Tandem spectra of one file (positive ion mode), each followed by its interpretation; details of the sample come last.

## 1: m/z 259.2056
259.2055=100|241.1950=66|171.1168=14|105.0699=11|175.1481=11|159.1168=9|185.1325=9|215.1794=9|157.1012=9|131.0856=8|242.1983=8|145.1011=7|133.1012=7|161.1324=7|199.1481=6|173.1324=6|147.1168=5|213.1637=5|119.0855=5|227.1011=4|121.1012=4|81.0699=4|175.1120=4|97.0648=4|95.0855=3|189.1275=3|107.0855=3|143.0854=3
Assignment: The ion is C18H27O+. Class: Fatty Acyls. tR 6.1 min.
Fragment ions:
m/z 81.0699 C6H9+
m/z 95.0855 C7H11+
m/z 97.0648 C6H9O+
m/z 105.0699 C8H9+
m/z 107.0855 C8H11+
m/z 119.0855 C9H11+
m/z 121.1012 C9H13+
m/z 131.0856 C10H11+
m/z 133.1012 C10H13+
m/z 143.0854 C11H11+
m/z 145.1011 C11H13+
m/z 147.1168 C11H15+
m/z 157.1012 C12H13+
m/z 159.1168 C12H15+
m/z 161.1324 C12H17+ loss of C6H10O
m/z 171.1168 C13H15+ loss of C5H12O
m/z 173.1324 C13H17+ loss of C5H10O
m/z 175.1120 C12H15O+ loss of C6H12
m/z 175.1481 C13H19+ loss of C5H8O
m/z 185.1325 C14H17+ loss of C4H10O
m/z 189.1275 C13H17O+ loss of C5H10
m/z 199.1481 C15H19+ loss of C3H8O
m/z 213.1637 C16H21+ loss of C2H6O
m/z 215.1794 C16H23+ loss of C2H4O
m/z 241.1950 C18H25+ loss of H2O
m/z 259.2055 C18H27O+ (precursor)

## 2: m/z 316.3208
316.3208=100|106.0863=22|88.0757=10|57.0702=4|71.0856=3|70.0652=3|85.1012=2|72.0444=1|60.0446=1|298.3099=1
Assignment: The ion is C19H42NO2+. tR 6.1 min.
Fragment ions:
m/z 57.0702 C4H9+
m/z 71.0856 C5H11+
m/z 85.1012 C6H13+
m/z 316.3208 C19H42NO2+ (precursor)

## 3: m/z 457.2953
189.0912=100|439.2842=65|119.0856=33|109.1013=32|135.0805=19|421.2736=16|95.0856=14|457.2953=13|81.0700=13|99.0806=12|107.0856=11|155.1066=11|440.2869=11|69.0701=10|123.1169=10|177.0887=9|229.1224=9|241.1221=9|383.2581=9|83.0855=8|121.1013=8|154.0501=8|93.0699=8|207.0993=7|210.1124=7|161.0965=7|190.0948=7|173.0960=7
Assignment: The ion is C28H41O5+. Class: Steroids and steroid derivatives. tR 5.8 min.
Fragment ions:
m/z 69.0701 C5H9+
m/z 81.0700 C6H9+
m/z 83.0855 C6H11+
m/z 93.0699 C7H9+
m/z 95.0856 C7H11+
m/z 99.0806 C6H11O+
m/z 107.0856 C8H11+
m/z 109.1013 C8H13+
m/z 119.0856 C9H11+
m/z 121.1013 C9H13+
m/z 123.1169 C9H15+
m/z 135.0805 C9H11O+
m/z 155.1066 C9H15O2+
m/z 161.0965 C11H13O+
m/z 173.0960 C12H13O+
m/z 189.0912 C12H13O2+
m/z 229.1224 C15H17O2+
m/z 241.1221 C16H17O2+
m/z 383.2581 C25H35O3+ loss of C3H6O2
m/z 421.2736 C28H37O3+ loss of 2 H2O
m/z 439.2842 C28H39O4+ loss of H2O
m/z 457.2953 C28H41O5+ (precursor)

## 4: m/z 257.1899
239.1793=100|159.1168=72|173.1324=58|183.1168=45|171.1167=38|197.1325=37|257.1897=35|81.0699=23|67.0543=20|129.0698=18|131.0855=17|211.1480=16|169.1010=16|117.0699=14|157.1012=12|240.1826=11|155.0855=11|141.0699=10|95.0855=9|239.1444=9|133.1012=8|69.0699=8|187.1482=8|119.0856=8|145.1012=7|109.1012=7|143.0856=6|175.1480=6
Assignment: The ion is C18H25O+. tR 5.7 min.
Fragment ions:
m/z 67.0543 C5H7+
m/z 69.0699 C5H9+
m/z 81.0699 C6H9+
m/z 95.0855 C7H11+
m/z 109.1012 C8H13+
m/z 117.0699 C9H9+
m/z 119.0856 C9H11+
m/z 129.0698 C10H9+
m/z 131.0855 C10H11+
m/z 133.1012 C10H13+
m/z 141.0699 C11H9+
m/z 143.0856 C11H11+
m/z 145.1012 C11H13+
m/z 155.0855 C12H11+
m/z 157.1012 C12H13+
m/z 159.1168 C12H15+ loss of C6H10O
m/z 169.1010 C13H13+ loss of C5H12O
m/z 171.1167 C13H15+ loss of C5H10O
m/z 173.1324 C13H17+ loss of C5H8O
m/z 175.1480 C13H19+ loss of C5H6O
m/z 183.1168 C14H15+ loss of C4H10O
m/z 187.1482 C14H19+ loss of C4H6O
m/z 197.1325 C15H17+ loss of C3H8O
m/z 211.1480 C16H19+ loss of C2H6O
m/z 239.1793 C18H23+ loss of H2O
m/z 257.1897 C18H25O+ (precursor)

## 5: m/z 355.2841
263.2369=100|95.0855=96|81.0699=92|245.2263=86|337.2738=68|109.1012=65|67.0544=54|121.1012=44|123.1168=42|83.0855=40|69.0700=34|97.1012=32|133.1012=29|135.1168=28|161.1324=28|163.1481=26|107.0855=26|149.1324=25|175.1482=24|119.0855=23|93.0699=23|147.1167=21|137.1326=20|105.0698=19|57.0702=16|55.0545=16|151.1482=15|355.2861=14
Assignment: The ion is C21H39O4+. tR 6.1 min.
Fragment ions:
m/z 55.0545 C4H7+
m/z 57.0702 C4H9+
m/z 67.0544 C5H7+
m/z 69.0700 C5H9+
m/z 81.0699 C6H9+
m/z 83.0855 C6H11+
m/z 93.0699 C7H9+
m/z 95.0855 C7H11+
m/z 97.1012 C7H13+
m/z 105.0698 C8H9+
m/z 107.0855 C8H11+
m/z 109.1012 C8H13+
m/z 119.0855 C9H11+
m/z 121.1012 C9H13+
m/z 123.1168 C9H15+
m/z 133.1012 C10H13+
m/z 135.1168 C10H15+
m/z 137.1326 C10H17+
m/z 147.1167 C11H15+
m/z 149.1324 C11H17+
m/z 151.1482 C11H19+
m/z 161.1324 C12H17+
m/z 163.1481 C12H19+
m/z 175.1482 C13H19+
m/z 245.2263 C18H29+
m/z 263.2369 C18H31O+ loss of C3H8O3
m/z 337.2738 C21H37O3+ loss of H2O
m/z 355.2861 C21H39O4+ (precursor)

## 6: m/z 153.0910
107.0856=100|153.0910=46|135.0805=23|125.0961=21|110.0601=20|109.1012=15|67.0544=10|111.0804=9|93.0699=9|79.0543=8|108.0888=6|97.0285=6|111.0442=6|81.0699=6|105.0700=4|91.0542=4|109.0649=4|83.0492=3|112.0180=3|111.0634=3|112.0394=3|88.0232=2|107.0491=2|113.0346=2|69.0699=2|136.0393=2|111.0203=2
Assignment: The ion is C9H13O2+. tR 6.0 min.
Fragment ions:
m/z 67.0544 C5H7+ loss of C4H6O2
m/z 79.0543 C6H7+ loss of C3H6O2
m/z 81.0699 C6H9+ loss of C3H4O2
m/z 93.0699 C7H9+ loss of C2H4O2
m/z 97.0285 C5H5O2+ loss of C4H8
m/z 105.0700 C8H9+ loss of CH4O2
m/z 107.0856 C8H11+ loss of CH2O2
m/z 109.1012 C8H13+ loss of CO2
m/z 111.0442 C6H7O2+ loss of C3H6
m/z 111.0804 C7H11O+ loss of C2H2O
m/z 125.0961 C8H13O+ loss of CO
m/z 135.0805 C9H11O+ loss of H2O
m/z 153.0910 C9H13O2+ (precursor)

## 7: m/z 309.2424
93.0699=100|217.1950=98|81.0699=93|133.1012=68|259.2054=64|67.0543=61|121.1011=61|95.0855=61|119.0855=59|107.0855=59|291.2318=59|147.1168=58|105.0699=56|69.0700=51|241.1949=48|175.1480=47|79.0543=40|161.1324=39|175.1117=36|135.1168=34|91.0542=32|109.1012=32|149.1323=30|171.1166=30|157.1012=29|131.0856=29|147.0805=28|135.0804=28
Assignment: The ion is C19H33O3+. tR 6.1 min.
Fragment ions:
m/z 67.0543 C5H7+
m/z 69.0700 C5H9+
m/z 79.0543 C6H7+
m/z 81.0699 C6H9+
m/z 91.0542 C7H7+
m/z 93.0699 C7H9+
m/z 95.0855 C7H11+
m/z 105.0699 C8H9+
m/z 107.0855 C8H11+
m/z 109.1012 C8H13+
m/z 119.0855 C9H11+
m/z 121.1011 C9H13+
m/z 131.0856 C10H11+
m/z 133.1012 C10H13+
m/z 135.0804 C9H11O+
m/z 135.1168 C10H15+
m/z 147.0805 C10H11O+
m/z 147.1168 C11H15+
m/z 149.1323 C11H17+
m/z 157.1012 C12H13+
m/z 161.1324 C12H17+
m/z 175.1480 C13H19+
m/z 217.1950 C16H25+ loss of C3H8O3
m/z 241.1949 C18H25+ loss of CH8O3
m/z 259.2054 C18H27O+ loss of CH6O2
m/z 291.2318 C19H31O2+ loss of H2O

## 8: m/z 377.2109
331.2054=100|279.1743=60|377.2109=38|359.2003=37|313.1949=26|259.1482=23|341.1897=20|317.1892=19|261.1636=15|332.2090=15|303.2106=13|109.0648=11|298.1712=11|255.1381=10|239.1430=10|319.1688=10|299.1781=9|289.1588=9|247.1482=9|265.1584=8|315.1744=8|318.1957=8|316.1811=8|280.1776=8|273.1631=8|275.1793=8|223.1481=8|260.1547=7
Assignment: The ion is C25H29O3+. tR 6.0 min.
Fragment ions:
m/z 109.0648 C7H9O+
m/z 223.1481 C17H19+
m/z 239.1430 C17H19O+
m/z 247.1482 C19H19+
m/z 255.1381 C17H19O2+
m/z 259.1482 C20H19+
m/z 261.1636 C20H21+
m/z 265.1584 C19H21O+
m/z 273.1631 C21H21+
m/z 275.1793 C21H23+
m/z 279.1743 C20H23O+ loss of C5H6O2
m/z 289.1588 C21H21O+ loss of C4H8O2
m/z 298.1712 C23H22+•
m/z 303.2106 C23H27+ loss of C2H2O3
m/z 313.1949 C24H25+ loss of CH2O2 + H2O
m/z 315.1744 C23H23O+ loss of C2H6O2
m/z 317.1892 C23H25O+ loss of C2H4O2
m/z 319.1688 C22H23O2+ loss of C3H6O
m/z 331.2054 C24H27O+ loss of CH2O2
m/z 341.1897 C25H25O+ loss of 2 H2O
m/z 359.2003 C25H27O2+ loss of H2O
m/z 377.2109 C25H29O3+ (precursor)

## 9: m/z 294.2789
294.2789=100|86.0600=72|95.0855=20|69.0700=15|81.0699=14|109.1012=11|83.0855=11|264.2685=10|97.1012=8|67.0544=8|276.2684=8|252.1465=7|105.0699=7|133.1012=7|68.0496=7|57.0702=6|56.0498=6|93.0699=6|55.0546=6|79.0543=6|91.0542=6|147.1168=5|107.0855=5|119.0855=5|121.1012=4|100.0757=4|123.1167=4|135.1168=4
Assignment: The ion is C19H36NO+. tR 6.1 min.
Fragment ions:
m/z 55.0546 C4H7+
m/z 56.0498 C3H6N+
m/z 57.0702 C4H9+
m/z 67.0544 C5H7+
m/z 68.0496 C4H6N+
m/z 69.0700 C5H9+
m/z 79.0543 C6H7+
m/z 81.0699 C6H9+
m/z 83.0855 C6H11+
m/z 86.0600 C4H8NO+
m/z 91.0542 C7H7+
m/z 93.0699 C7H9+
m/z 95.0855 C7H11+
m/z 97.1012 C7H13+
m/z 100.0757 C5H10NO+
m/z 105.0699 C8H9+
m/z 107.0855 C8H11+
m/z 109.1012 C8H13+
m/z 119.0855 C9H11+
m/z 121.1012 C9H13+
m/z 123.1167 C9H15+
m/z 133.1012 C10H13+
m/z 135.1168 C10H15+
m/z 147.1168 C11H15+
m/z 264.2685 C18H34N+ loss of CH2O
m/z 276.2684 C19H34N+ loss of H2O
m/z 294.2789 C19H36NO+ (precursor)

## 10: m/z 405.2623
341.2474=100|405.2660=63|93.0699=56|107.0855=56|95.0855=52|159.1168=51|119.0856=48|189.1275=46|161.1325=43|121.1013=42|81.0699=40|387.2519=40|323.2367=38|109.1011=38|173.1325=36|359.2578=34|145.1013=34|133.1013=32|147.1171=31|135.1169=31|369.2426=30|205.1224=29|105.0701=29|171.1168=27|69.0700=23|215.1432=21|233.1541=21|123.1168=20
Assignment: Best ion formula, uncertain: C24H37O5+. tR 5.9 min.
Fragment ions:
m/z 69.0700 C5H9+
m/z 81.0699 C6H9+
m/z 93.0699 C7H9+
m/z 95.0855 C7H11+
m/z 105.0701 C8H9+
m/z 107.0855 C8H11+
m/z 109.1011 C8H13+
m/z 119.0856 C9H11+
m/z 121.1013 C9H13+
m/z 123.1168 C9H15+
m/z 133.1013 C10H13+
m/z 135.1169 C10H15+
m/z 145.1013 C11H13+
m/z 147.1171 C11H15+
m/z 159.1168 C12H15+
m/z 161.1325 C12H17+
m/z 171.1168 C13H15+
m/z 173.1325 C13H17+
m/z 189.1275 C13H17O+
m/z 205.1224 C13H17O2+
m/z 215.1432 C15H19O+
m/z 233.1541 C15H21O2+
m/z 323.2367 C23H31O+ loss of CH6O4
m/z 341.2474 C23H33O2+ loss of CH2O2 + H2O
m/z 359.2578 C23H35O3+ loss of CH2O2
m/z 369.2426 C24H33O3+ loss of 2 H2O
m/z 387.2519 C24H35O4+ loss of H2O
m/z 405.2660 C24H37O5+ (precursor)

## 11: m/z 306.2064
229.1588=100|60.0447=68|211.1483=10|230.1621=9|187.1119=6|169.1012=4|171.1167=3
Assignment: The ion is C18H28NO3+. tR 5.9 min.
Fragment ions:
m/z 187.1119 C13H15O+
m/z 211.1483 C16H19+ loss of C2H9NO3
m/z 229.1588 C16H21O+ loss of C2H7NO2

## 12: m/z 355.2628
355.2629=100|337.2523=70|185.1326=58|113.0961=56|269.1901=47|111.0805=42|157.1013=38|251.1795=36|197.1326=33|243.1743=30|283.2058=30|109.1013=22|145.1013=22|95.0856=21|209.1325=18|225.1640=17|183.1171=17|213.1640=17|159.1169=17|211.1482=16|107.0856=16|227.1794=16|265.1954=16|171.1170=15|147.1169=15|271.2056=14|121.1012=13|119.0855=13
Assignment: Ion C24H35O2+, likely [M+H]+ of C24H34O2; structure open. tR 5.9 min.
Chance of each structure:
CC=C(C)C1C(C=CC=C(C)C(=O)CC)C2CC=C(C)CC2C2OC21C as [M+H]+ (in silico), p=19%
CC=C(C)C1C(C=CC=C(C)C(=O)CC)C2CCC(C)(O)CC2C2OC21C as [M+H-H2O]+, p=5%
other, p=76%
Fragment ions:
m/z 95.0856 C7H11+
m/z 107.0856 C8H11+
m/z 109.1013 C8H13+
m/z 111.0805 C7H11O+
m/z 113.0961 C7H13O+
m/z 119.0855 C9H11+
m/z 121.1012 C9H13+
m/z 145.1013 C11H13+
m/z 147.1169 C11H15+
m/z 157.1013 C12H13+
m/z 159.1169 C12H15+
m/z 171.1170 C13H15+
m/z 183.1171 C14H15+
m/z 185.1326 C14H17+
m/z 197.1326 C15H17+
m/z 209.1325 C16H17+
m/z 211.1482 C16H19+
m/z 213.1640 C16H21+
m/z 225.1640 C17H21+
m/z 227.1794 C17H23+
m/z 243.1743 C17H23O+
m/z 251.1795 C19H23+
m/z 265.1954 C20H25+ loss of C4H10O2
m/z 269.1901 C19H25O+ loss of C5H10O
m/z 271.2056 C19H27O+ loss of C5H8O
m/z 283.2058 C20H27O+ loss of C4H8O
m/z 337.2523 C24H33O+ loss of H2O
m/z 355.2629 C24H35O2+ (precursor)

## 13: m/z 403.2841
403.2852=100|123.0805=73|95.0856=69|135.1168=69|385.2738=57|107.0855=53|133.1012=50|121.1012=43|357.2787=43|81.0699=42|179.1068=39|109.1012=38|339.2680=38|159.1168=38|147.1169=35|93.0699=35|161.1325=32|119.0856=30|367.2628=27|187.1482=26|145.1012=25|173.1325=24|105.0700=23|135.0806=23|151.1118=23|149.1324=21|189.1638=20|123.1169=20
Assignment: The ion is C25H39O4+. tR 6.0 min.
Fragment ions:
m/z 81.0699 C6H9+
m/z 93.0699 C7H9+
m/z 95.0856 C7H11+
m/z 105.0700 C8H9+
m/z 107.0855 C8H11+
m/z 109.1012 C8H13+
m/z 119.0856 C9H11+
m/z 121.1012 C9H13+
m/z 123.0805 C8H11O+
m/z 123.1169 C9H15+
m/z 133.1012 C10H13+
m/z 135.0806 C9H11O+
m/z 135.1168 C10H15+
m/z 145.1012 C11H13+
m/z 147.1169 C11H15+
m/z 149.1324 C11H17+
m/z 151.1118 C10H15O+
m/z 159.1168 C12H15+
m/z 161.1325 C12H17+
m/z 173.1325 C13H17+
m/z 179.1068 C11H15O2+
m/z 187.1482 C14H19+
m/z 189.1638 C14H21+
m/z 339.2680 C24H35O+ loss of CH2O2 + H2O
m/z 357.2787 C24H37O2+ loss of CH2O2
m/z 367.2628 C25H35O2+ loss of 2 H2O
m/z 385.2738 C25H37O3+ loss of H2O
m/z 403.2852 C25H39O4+ (precursor)

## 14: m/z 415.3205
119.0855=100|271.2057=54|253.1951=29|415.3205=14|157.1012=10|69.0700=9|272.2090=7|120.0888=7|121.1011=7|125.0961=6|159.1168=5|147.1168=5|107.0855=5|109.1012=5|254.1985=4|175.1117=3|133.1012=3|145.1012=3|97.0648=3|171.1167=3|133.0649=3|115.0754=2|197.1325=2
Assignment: Level 3: C27H42O3 | [M+H]+ | diosgenin or isomer | C12=CCC3C(CCC4(C)C3CC3OC5(CCC(C)CO5)C(C)C34)C1(C)CCC(O)C2. Belongs to Lipids and lipid-like molecules > Prenol lipids. tR 6.1 min.
Fragment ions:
m/z 107.0855 C8H11+
m/z 109.1012 C8H13+
m/z 119.0855 C9H11+
m/z 121.1011 C9H13+
m/z 133.1012 C10H13+
m/z 145.1012 C11H13+
m/z 147.1168 C11H15+
m/z 157.1012 C12H13+
m/z 159.1168 C12H15+
m/z 171.1167 C13H15+
m/z 175.1117 C12H15O+
m/z 197.1325 C15H17+
m/z 253.1951 C19H25+
m/z 271.2057 C19H27O+
m/z 415.3205 C27H43O3+ (precursor)

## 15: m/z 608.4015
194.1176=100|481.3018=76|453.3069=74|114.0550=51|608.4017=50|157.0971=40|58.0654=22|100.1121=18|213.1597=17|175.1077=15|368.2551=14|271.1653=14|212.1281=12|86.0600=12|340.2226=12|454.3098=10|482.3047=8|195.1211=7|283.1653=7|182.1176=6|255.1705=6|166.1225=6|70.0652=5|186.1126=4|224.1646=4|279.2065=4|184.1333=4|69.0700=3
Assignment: The ion is C31H54N5O7+. Class: Peptidomimetics. tR 5.8 min.
Fragment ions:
m/z 58.0654 C3H8N+
m/z 70.0652 C4H8N+
m/z 86.0600 C4H8NO+
m/z 100.1121 C6H14N+
m/z 114.0550 C5H8NO2+
m/z 157.0971 C7H13N2O2+
m/z 166.1225 C10H16NO+
m/z 175.1077 C7H15N2O3+
m/z 182.1176 C10H16NO2+
m/z 186.1126 C9H16NO3+
m/z 194.1176 C11H16NO2+
m/z 212.1281 C11H18NO3+
m/z 213.1597 C11H21N2O2+
m/z 224.1646 C13H22NO2+
m/z 255.1705 C13H23N2O3+
m/z 271.1653 C13H23N2O4+
m/z 279.2065 C16H27N2O2+
m/z 283.1653 C14H23N2O4+
m/z 340.2226 C17H30N3O4+
m/z 368.2551 C19H34N3O4+
m/z 453.3069 C23H41N4O5+
m/z 481.3018 C24H41N4O6+
m/z 608.4017 C31H54N5O7+ (precursor)

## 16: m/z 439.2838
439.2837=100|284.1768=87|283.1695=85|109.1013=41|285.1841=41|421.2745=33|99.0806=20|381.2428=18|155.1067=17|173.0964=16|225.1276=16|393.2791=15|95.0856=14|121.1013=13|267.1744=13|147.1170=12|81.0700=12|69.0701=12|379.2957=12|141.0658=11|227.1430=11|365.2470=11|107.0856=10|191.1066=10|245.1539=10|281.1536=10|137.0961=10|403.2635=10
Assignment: The ion is C28H39O4+. tR 5.9 min.
Fragment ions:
m/z 69.0701 C5H9+
m/z 81.0700 C6H9+
m/z 95.0856 C7H11+
m/z 99.0806 C6H11O+
m/z 107.0856 C8H11+
m/z 109.1013 C8H13+
m/z 121.1013 C9H13+
m/z 137.0961 C9H13O+
m/z 147.1170 C11H15+
m/z 155.1067 C9H15O2+
m/z 173.0964 C12H13O+
m/z 191.1066 C12H15O2+
m/z 225.1276 C16H17O+
m/z 227.1430 C16H19O+
m/z 245.1539 C16H21O2+
m/z 267.1744 C19H23O+
m/z 281.1536 C19H21O2+
m/z 283.1695 C19H23O2+
m/z 284.1768 C19H24O2+•
m/z 285.1841 C19H25O2+
m/z 365.2470 C25H33O2+ loss of C3H6O2
m/z 381.2428 C25H33O3+ loss of C3H6O
m/z 393.2791 C27H37O2+ loss of CH2O2
m/z 403.2635 C28H35O2+ loss of 2 H2O
m/z 421.2745 C28H37O3+ loss of H2O
m/z 439.2837 C28H39O4+ (precursor)

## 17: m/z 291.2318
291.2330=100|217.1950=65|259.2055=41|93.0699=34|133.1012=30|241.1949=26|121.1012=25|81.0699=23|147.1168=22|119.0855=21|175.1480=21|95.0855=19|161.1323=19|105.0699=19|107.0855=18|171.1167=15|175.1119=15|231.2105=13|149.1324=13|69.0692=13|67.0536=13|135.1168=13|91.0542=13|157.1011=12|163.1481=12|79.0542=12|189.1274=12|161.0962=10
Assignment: The ion is C19H31O2+. tR 6.1 min.
Fragment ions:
m/z 67.0536 C5H7+
m/z 69.0692 C5H9+
m/z 79.0542 C6H7+
m/z 81.0699 C6H9+
m/z 91.0542 C7H7+
m/z 93.0699 C7H9+
m/z 95.0855 C7H11+
m/z 105.0699 C8H9+
m/z 107.0855 C8H11+
m/z 119.0855 C9H11+
m/z 121.1012 C9H13+
m/z 133.1012 C10H13+
m/z 135.1168 C10H15+
m/z 147.1168 C11H15+
m/z 149.1324 C11H17+
m/z 157.1011 C12H13+
m/z 161.0962 C11H13O+
m/z 161.1323 C12H17+
m/z 163.1481 C12H19+
m/z 175.1119 C12H15O+
m/z 175.1480 C13H19+
m/z 189.1274 C13H17O+
m/z 217.1950 C16H25+ loss of C3H6O2
m/z 231.2105 C17H27+ loss of C2H4O2
m/z 241.1949 C18H25+ loss of CH6O2
m/z 259.2055 C18H27O+ loss of CH4O
m/z 291.2330 C19H31O2+ (precursor)

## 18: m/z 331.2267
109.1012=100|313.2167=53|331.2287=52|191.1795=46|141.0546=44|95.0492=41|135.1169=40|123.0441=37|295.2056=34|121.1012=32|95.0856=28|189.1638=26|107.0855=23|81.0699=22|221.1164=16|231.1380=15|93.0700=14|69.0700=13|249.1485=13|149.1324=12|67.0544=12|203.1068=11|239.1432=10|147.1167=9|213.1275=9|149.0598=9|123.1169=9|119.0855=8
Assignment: The ion is C21H31O3+. Class: Prenol lipids. tR 6.0 min.
Fragment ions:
m/z 67.0544 C5H7+
m/z 69.0700 C5H9+
m/z 81.0699 C6H9+
m/z 93.0700 C7H9+
m/z 95.0492 C6H7O+
m/z 95.0856 C7H11+
m/z 107.0855 C8H11+
m/z 109.1012 C8H13+
m/z 119.0855 C9H11+
m/z 121.1012 C9H13+
m/z 123.0441 C7H7O2+
m/z 123.1169 C9H15+
m/z 135.1169 C10H15+
m/z 141.0546 C7H9O3+
m/z 147.1167 C11H15+
m/z 149.0598 C9H9O2+
m/z 149.1324 C11H17+
m/z 189.1638 C14H21+
m/z 191.1795 C14H23+
m/z 203.1068 C13H15O2+
m/z 213.1275 C15H17O+
m/z 221.1164 C13H17O3+
m/z 231.1380 C15H19O2+
m/z 249.1485 C15H21O3+ loss of C6H10
m/z 295.2056 C21H27O+ loss of 2 H2O
m/z 313.2167 C21H29O2+ loss of H2O
m/z 331.2287 C21H31O3+ (precursor)

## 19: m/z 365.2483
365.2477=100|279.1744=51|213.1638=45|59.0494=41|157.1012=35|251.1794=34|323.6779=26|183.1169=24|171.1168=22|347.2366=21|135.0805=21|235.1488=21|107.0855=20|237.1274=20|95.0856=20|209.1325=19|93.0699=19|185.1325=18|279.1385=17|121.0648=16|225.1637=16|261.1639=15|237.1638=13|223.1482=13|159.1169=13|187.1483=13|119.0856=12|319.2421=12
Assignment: Best ion formula, uncertain: C25H33O2+. This ion alone may not settle the call. tR 5.8 min.
Fragment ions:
m/z 59.0494 C3H7O+
m/z 93.0699 C7H9+
m/z 95.0856 C7H11+
m/z 107.0855 C8H11+
m/z 119.0856 C9H11+
m/z 121.0648 C8H9O+
m/z 135.0805 C9H11O+
m/z 157.1012 C12H13+
m/z 159.1169 C12H15+
m/z 171.1168 C13H15+
m/z 183.1169 C14H15+
m/z 185.1325 C14H17+
m/z 187.1483 C14H19+
m/z 209.1325 C16H17+
m/z 213.1638 C16H21+
m/z 223.1482 C17H19+
m/z 225.1637 C17H21+
m/z 235.1488 C18H19+
m/z 237.1274 C17H17O+
m/z 237.1638 C18H21+
m/z 251.1794 C19H23+
m/z 261.1639 C20H21+
m/z 279.1385 C19H19O2+ loss of C6H14
m/z 279.1744 C20H23O+ loss of C5H10O
m/z 319.2421 C24H31+ loss of CH2O2
m/z 347.2366 C25H31O+ loss of H2O
m/z 365.2477 C25H33O2+ (precursor)

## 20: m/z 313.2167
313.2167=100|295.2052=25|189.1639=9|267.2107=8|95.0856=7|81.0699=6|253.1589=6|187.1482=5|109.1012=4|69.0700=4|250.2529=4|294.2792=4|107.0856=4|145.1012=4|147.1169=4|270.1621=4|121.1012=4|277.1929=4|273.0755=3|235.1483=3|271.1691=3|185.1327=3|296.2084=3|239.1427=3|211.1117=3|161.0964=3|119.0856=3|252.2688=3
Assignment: The ion is C21H29O2+. tR 5.7 min.
Fragment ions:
m/z 69.0700 C5H9+
m/z 81.0699 C6H9+
m/z 95.0856 C7H11+
m/z 107.0856 C8H11+
m/z 109.1012 C8H13+
m/z 119.0856 C9H11+
m/z 121.1012 C9H13+
m/z 145.1012 C11H13+
m/z 147.1169 C11H15+
m/z 161.0964 C11H13O+
m/z 185.1327 C14H17+
m/z 187.1482 C14H19+
m/z 189.1639 C14H21+
m/z 211.1117 C15H15O+
m/z 235.1483 C18H19+ loss of C3H10O2
m/z 239.1427 C17H19O+ loss of C4H10O
m/z 253.1589 C18H21O+ loss of C3H8O
m/z 267.2107 C20H27+ loss of CH2O2
m/z 270.1621 C18H22O2+•
m/z 271.1691 C18H23O2+ loss of C3H6
m/z 295.2052 C21H27O+ loss of H2O
m/z 313.2167 C21H29O2+ (precursor)

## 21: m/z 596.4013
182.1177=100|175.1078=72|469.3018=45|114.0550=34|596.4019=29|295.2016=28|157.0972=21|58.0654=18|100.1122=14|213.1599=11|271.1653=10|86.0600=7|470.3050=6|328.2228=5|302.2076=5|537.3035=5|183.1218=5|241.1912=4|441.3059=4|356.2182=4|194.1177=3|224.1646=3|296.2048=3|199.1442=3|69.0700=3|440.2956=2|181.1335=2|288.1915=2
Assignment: Ion C30H54N5O7+, likely [M+H]+ of C30H53N5O7; structure open. Class: Peptidomimetics. tR 5.9 min.
Fragment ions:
m/z 58.0654 C3H8N+
m/z 86.0600 C4H8NO+
m/z 100.1122 C6H14N+
m/z 114.0550 C5H8NO2+
m/z 157.0972 C7H13N2O2+
m/z 175.1078 C7H15N2O3+
m/z 182.1177 C10H16NO2+
m/z 213.1599 C11H21N2O2+
m/z 271.1653 C13H23N2O4+
m/z 295.2016 C16H27N2O3+
m/z 302.2076 C14H28N3O4+
m/z 328.2228 C16H30N3O4+
m/z 469.3018 C23H41N4O6+
m/z 596.4019 C30H54N5O7+ (precursor)

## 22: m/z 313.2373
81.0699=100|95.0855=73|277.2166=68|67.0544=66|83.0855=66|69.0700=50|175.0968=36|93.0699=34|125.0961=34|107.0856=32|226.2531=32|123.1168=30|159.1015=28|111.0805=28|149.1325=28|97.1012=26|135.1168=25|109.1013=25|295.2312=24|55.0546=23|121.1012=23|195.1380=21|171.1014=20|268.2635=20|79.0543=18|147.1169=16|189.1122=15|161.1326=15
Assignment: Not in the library, but it fragments like FA 18:2;O offset by +15.9949 = +O. Likely C18H32O4, observed as [M+H]+. The link is tentative. tR 5.9 min.
Fragment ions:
m/z 55.0546 C4H7+
m/z 67.0544 C5H7+
m/z 69.0700 C5H9+
m/z 79.0543 C6H7+
m/z 81.0699 C6H9+
m/z 83.0855 C6H11+
m/z 93.0699 C7H9+
m/z 95.0855 C7H11+
m/z 97.1012 C7H13+
m/z 107.0856 C8H11+
m/z 109.1013 C8H13+
m/z 111.0805 C7H11O+
m/z 121.1012 C9H13+
m/z 123.1168 C9H15+
m/z 125.0961 C8H13O+
m/z 135.1168 C10H15+
m/z 147.1169 C11H15+
m/z 149.1325 C11H17+
m/z 161.1326 C12H17+
m/z 189.1122 C9H17O4+
m/z 277.2166 C18H29O2+ loss of 2 H2O

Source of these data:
Species: Alternaria
Mass spectrometer: Q Exactive
Study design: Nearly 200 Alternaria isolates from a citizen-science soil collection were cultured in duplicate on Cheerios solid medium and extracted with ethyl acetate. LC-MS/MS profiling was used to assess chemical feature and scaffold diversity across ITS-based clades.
Sample: method: C18 reverse phase, positive ESI, Q Exactive; extract: ethyl acetate; time: 3 weeks; material: fungal culture extract
Data set: Chemical and Genetic Fungal Diversity
Keywords: LCMS, ALTERNARIA
